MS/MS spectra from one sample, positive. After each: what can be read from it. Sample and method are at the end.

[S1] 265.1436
[107.0499, 14 "C7H7O+"; 121.0283, 14 "C7H5O2+"; 135.0444, 10 "C8H7O2+"; 147.0439, 8 "C9H7O2+"; 149.0227, 15 "C8H5O3+"; 151.0389, 16 "C8H7O3+"; 163.0384, 23 "C9H7O3+"; 167.0339, 28 "C8H7O4+"; 177.0542, 10 "C10H9O3+"; 191.0680, 8; 195.0627, 8; 209.0812, 9 "C11H13O4+"; 247.1327, 43 "C15H19O3+"; 265.1432, 100 "C15H21O4+ precursor"]
Ion formula C15H21O4+; adduct and structure open. Observed at 349 s.

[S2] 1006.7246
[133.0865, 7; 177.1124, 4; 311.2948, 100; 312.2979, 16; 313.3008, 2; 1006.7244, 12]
C50H104NO18+; most likely C50H100O18 as [M+NH4]+. No structure assigned. Observed at 472 s.
Chance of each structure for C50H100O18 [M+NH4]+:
- 21% CCCCCCCCCCCCCCCCCC(=O)OCCOCCOCCOCCOCCOCCOCCOCCOCCOCCOCCOCCOCCOCCOCCOCCO (in silico)
- 79% other

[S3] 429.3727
[93.0695, 10 "C7H9+"; 95.0855, 17 "C7H11+"; 109.1023, 22; 145.1015, 11 "C11H13+"; 149.0957, 10 "C10H13O+"; 149.1339, 10; 157.1013, 15 "C12H13+"; 159.1168, 13 "C12H15+"; 163.1116, 10 "C11H15O+"; 175.1112, 28 "C12H15O+"; 393.3507, 11 "C29H45+"; 411.3620, 37 "C29H47O+"; 412.3663, 11; 429.3725, 100 "C29H49O2+ precursor"]
C29H49O2+; most likely C29H48O2 as [M+H]+. No structure assigned. Observed at 509 s.
Chance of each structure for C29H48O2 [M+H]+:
- 25% CCC(CCC(C)C1CCC2C3C(=O)C=C4CC(O)CCC4(C)C3CCC12C)C(C)C
- 11% 6alpha-hydroxystigmast-4-en-3-one, CCC(CCC(C)C1CCC2C3CC(O)C4=CC(=O)CCC4(C)C3CCC12C)C(C)C
- 64% other

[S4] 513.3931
[119.0858, 12 "C9H11+"; 121.1013, 15 "C9H13+"; 133.1006, 13; 135.1163, 17 "C10H15+"; 147.1153, 16; 163.1466, 13; 175.1483, 15 "C13H19+"; 189.1633, 74 "C14H21+"; 191.1802, 43 "C14H23+"; 201.1635, 19 "C15H21+"; 203.1785, 100 "C15H23+"; 204.1822, 22; 263.2014, 17 "C17H27O2+"; 393.3496, 16 "C29H45+"]
Ion formula C33H53O4+; adduct and structure open. Observed at 531 s.

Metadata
Organism: Homo sapiens
MS platform: maXis
Time: lab visit
Side: Right
Extract: methanol 100%
Clinical group: transplant recipients, chronic illness
Treatment: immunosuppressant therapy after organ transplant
Material: face skin swab
Method: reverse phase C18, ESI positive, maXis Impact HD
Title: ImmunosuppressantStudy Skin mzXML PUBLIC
